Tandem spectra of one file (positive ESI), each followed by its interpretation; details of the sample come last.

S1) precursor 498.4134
463.3772 / 100% "C29H51O4+ (H2O + NH3 lost)" | 165.0907 / 62% "C10H13O2+" |
498.4120 / 44% "precursor" | 211.0963 / 26% "C11H15O4+" |
193.0862 / 24% "C11H13O3+" | 481.3870 / 4% |
372.9717 / 4% | 481.4220 / 3% |
137.0934 / 3% | 413.2832 / 2% |
183.0995 / 2%
Annotation: C29H56NO5+; most likely C29H52O5 as [M+NH4]+. No structure assigned. Estimated probability 0.98. Eluted at 324 s.

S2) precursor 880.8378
880.8330 / 100% "precursor" | 593.5513 / 39% "C38H73O4+" |
579.5352 / 36% "C37H71O4+" | 607.5671 / 12% "C39H75O4+"
Annotation: C55H110NO6+; most likely C55H106O6 as [M+NH4]+. No structure assigned. Likely class: Glycerolipids. Estimated probability 1.00. Eluted at 661 s.

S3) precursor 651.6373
534.5236 / 100% "C35H68NO2+" | 552.5358 / 35% "C35H70NO3+ (C6H13N lost)" |
264.2690 / 29% "C18H34N+" | 651.6425 / 27% "precursor" |
335.2424 / 9% | 516.5197 / 7% |
334.2426 / 6% | 282.2750 / 3% |
504.5058 / 3% | 282.2893 / 2%
Annotation: Lipid Cer 41:2;O2 (C41H79NO3, [M+NH4]+); chains and positions are not fixed. Estimated probability 0.91. Eluted at 428 s.

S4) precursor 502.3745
502.3743 / 100% "precursor" | 485.3478 / 49% "C27H49O7+ (NH3 lost)" |
359.2072 / 18% "C18H31O7+" | 291.2314 / 6% |
133.0856 / 4% | 247.2054 / 4% "C17H27O+" |
165.0909 / 3% "C10H13O2+" | 121.0638 / 2% "C8H9O+" |
177.1111 / 2% | 209.1171 / 2% |
89.0601 / 2% | 335.2572 / 2% |
88.1126 / 1% | 315.1801 / 1%
Annotation: C27H52NO7+; most likely C27H48O7 as [M+NH4]+. No structure assigned. Likely class: Benzene and substituted derivatives. Estimated probability 0.90. Eluted at 89 s.
Candidates for C27H48O7 [M+NH4]+, with the chance of each: CCCCCCC(C)(C)c1ccc(OCCOCCOCCOCCOCCOCCO)cc1 (0.13) | CCCCCCCCCc1ccc(OCCOCCOCCOCCOCCOCCO)cc1 (0.12) | other (0.75)

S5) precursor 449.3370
367.2831 / 100% "C22H39O4+ (C4H6N2 lost)" | 449.3379 / 85% "precursor" |
59.0625 / 44% | 389.2630 / 19% |
104.9919 / 10% | 315.2293 / 6% "C16H31N2O4+"
Annotation: Ion formula C26H45N2O4+; adduct and structure open. Another ion of the same compound would help confirm this. Estimated probability 0.93. Eluted at 191 s.

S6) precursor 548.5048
475.4134 / 100% "C31H55O3+ (C4H11N lost)" | 548.5019 / 92% "precursor" |
419.3514 / 78% "C27H47O3+" | 149.0590 / 28% "C9H9O2+" |
167.0692 / 17% "C9H11O3+" | 531.4769 / 13% "C35H63O3+ (NH3 lost)" |
107.0492 / 12% "C7H7O+" | 163.1109 / 4% "C11H15O+" |
205.1210 / 3% | 219.1725 / 3%
Annotation: Ion formula C35H66NO3+; adduct and structure open. Likely class: Fatty Acyls. Estimated probability 1.00. Eluted at 491 s.

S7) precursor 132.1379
132.1381 / 100% "precursor" | 86.0973 / 79% "C5H12N+ (C2H6O lost)" |
115.0865 / 15% | 58.0672 / 7% |
114.1294 / 5% | 115.1356 / 4% |
73.0403 / 4% | 72.0821 / 3% |
100.1110 / 3% | 90.0921 / 2% |
114.1025 / 2% | 74.0619 / 2%
Annotation: C7H18NO+; most likely C7H17NO as [M+H]+. No structure assigned. Likely class: Organonitrogen compounds. Estimated probability 0.92. Eluted at 444 s.

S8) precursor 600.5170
600.5207 / 100% "precursor" | 383.3171 / 58% "C23H43O4+" |
439.3759 / 17% "C27H51O4+" | 439.3962 / 10% |
295.2217 / 10% | 355.2922 / 8% |
327.2646 / 8% | 467.3987 / 8% |
583.5092 / 8% | 415.2481 / 5% |
309.2863 / 4% | 183.1699 / 4% |
355.2726 / 4% | 309.2697 / 3%
Annotation: [M+NH4]+ of TG 32:0, C35H66O6 (rule-based lipid annotation). Eluted at 467 s.

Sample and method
Species: Homo sapiens
Study design: Plasma from bariatric weight loss clinic patients with different glycemic status (normoglycemic, pre-diabetic, diabetic) and with or without neuropathy was profiled by untargeted metabolomics. The design allows comparing glycemic groups and neuropathy status.
Sample: material: lipid standards; method: reversed-phase LC-MS positive mode QTOF; run type: standard
Study: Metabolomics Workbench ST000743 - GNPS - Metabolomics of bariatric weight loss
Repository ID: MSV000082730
